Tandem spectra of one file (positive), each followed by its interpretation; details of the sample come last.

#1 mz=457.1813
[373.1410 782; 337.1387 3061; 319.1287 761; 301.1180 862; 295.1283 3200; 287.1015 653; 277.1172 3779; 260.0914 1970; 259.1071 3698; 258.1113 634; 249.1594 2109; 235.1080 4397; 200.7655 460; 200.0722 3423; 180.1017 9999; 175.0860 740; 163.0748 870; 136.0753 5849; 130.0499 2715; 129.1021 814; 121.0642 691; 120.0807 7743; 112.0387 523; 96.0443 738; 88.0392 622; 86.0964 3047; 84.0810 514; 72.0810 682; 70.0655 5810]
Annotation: C20H29N2O10+; most likely C20H28N2O10 as [M+H]+. No structure assigned. Likely class: Carboxylic acids and derivatives. Observed at 159 s.
Assigned peaks: 373.1410: C19H21N2O6+; 337.1387: C16H21N2O6+; 319.1287: C16H19N2O5+; 295.1283: C14H19N2O5+; 277.1172: C14H17N2O4+; 260.0914: C14H14NO4+; 259.1071: C14H15N2O3+; 258.1113: C15H16NO3+; 249.1594: C14H21N2O2+; 235.1080: C12H15N2O3+; 180.1017: C10H14NO2+; 175.0860: C10H11N2O+; 163.0748: C10H11O2+; 136.0753: C8H10NO+; 130.0499: C5H8NO3+; 129.1021: C6H13N2O+; 121.0642: C8H9O+; 120.0807: C8H10N+; 112.0387: C5H6NO2+; 96.0443: C5H6NO+; 88.0392: C3H6NO2+; 86.0964: C5H12N+; 84.0810: C5H10N+; 72.0810: C4H10N+; 70.0655: C4H8N+
Candidates for C20H28N2O10 [M+H]+, with the chance of each: 0.13 COC(=O)C(Cc1ccccc1)NC(=O)C(N)CC(=O)OC1OC(CO)C(O)C(O)C1O (in silico); 0.05 COC(=O)C(Cc1ccccc1)NC(=O)C(N)CC(=O)OC(C=O)C(O)C(O)C(O)CO; 0.82 other

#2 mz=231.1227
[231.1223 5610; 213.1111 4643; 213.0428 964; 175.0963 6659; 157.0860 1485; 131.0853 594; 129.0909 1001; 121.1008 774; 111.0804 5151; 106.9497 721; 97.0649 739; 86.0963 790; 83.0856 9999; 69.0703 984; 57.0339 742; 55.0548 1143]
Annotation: C11H19O5+; most likely C11H18O5 as [M+H]+. No structure assigned. Observed at 159 s.
Assigned peaks: 231.1223: C11H19O5+ (precursor); 213.1111: C11H17O4+; 175.0963: C8H15O4+; 157.0860: C8H13O3+; 131.0853: C10H11+; 129.0909: C7H13O2+; 121.1008: C9H13+; 111.0804: C7H11O+; 97.0649: C6H9O+; 83.0856: C6H11+; 69.0703: C5H9+; 57.0339: C3H5O+; 55.0548: C4H7+
Candidates for C11H18O5 [M+H]+, with the chance of each: 0.29 8-(oxiran-2-ylmethoxy)-8-oxooctanoic acid, O=C(O)CCCCCCC(=O)OCC1CO1; 0.71 other

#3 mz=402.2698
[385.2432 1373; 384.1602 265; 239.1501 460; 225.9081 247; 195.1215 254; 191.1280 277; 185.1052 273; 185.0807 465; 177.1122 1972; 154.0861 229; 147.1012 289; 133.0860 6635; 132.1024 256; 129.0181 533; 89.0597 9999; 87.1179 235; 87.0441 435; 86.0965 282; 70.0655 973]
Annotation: C17H40NO9+; most likely C17H36O9 as [M+NH4]+. No structure assigned. Likely class: Organooxygen compounds. Observed at 162 s.
Assigned peaks: 385.2432: C17H37O9+; 239.1501: C10H23O6+; 185.0807: C9H13O4+; 177.1122: C8H17O4+; 133.0860: C6H13O3+; 129.0181: C5H5O4+; 89.0597: C4H9O2+; 87.0441: C4H7O2+
Candidates for C17H36O9 [M+NH4]+, with the chance of each: 0.23 COCCOCCOCCOCCOCCOCCOCCOCCO; 0.06 OCCOCCOCCOCCCOCCOCCOCCOCCO (in silico); 0.03 OCCOCCOCCCOCCOCCOCCOCCOCCO (in silico); 0.68 other

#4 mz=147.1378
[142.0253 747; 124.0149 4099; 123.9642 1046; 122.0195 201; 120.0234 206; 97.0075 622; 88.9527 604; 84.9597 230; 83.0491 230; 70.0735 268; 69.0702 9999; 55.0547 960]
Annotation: C8H19O2+; most likely C8H18O2 as [M+H]+. No structure assigned. Observed at 167 s.
Assigned peaks: 69.0702: C5H9+; 55.0547: C4H7+
Candidates for C8H18O2 [M+H]+, with the chance of each: 0.17 Etohexadiol, CCCC(O)C(CC)CO; 0.83 other

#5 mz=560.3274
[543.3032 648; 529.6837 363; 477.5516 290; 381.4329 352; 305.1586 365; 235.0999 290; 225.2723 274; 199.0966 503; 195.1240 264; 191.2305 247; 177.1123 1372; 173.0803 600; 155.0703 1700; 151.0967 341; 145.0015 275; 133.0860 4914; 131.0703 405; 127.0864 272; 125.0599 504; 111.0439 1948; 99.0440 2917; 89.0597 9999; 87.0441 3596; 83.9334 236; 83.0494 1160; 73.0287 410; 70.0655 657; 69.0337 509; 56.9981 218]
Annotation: C24H50NO13+; most likely C24H46O13 as [M+NH4]+. No structure assigned. Observed at 170 s.
Assigned peaks: 543.3032: C24H47O13+; 199.0966: C10H15O4+; 177.1123: C8H17O4+; 173.0803: C8H13O4+; 155.0703: C8H11O3+; 133.0860: C6H13O3+; 131.0703: C6H11O3+; 125.0599: C7H9O2+; 111.0439: C6H7O2+; 99.0440: C5H7O2+; 89.0597: C4H9O2+; 87.0441: C4H7O2+; 83.0494: C5H7O+; 73.0287: C3H5O2+; 69.0337: C4H5O+

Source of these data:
Source: Homo sapiens
MS platform: Q Exactive
Preparation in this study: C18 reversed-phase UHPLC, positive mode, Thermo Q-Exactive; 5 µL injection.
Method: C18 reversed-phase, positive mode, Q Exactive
Time: 10:00
Dataset: SEED - - part 1 Jan 2018
Accession: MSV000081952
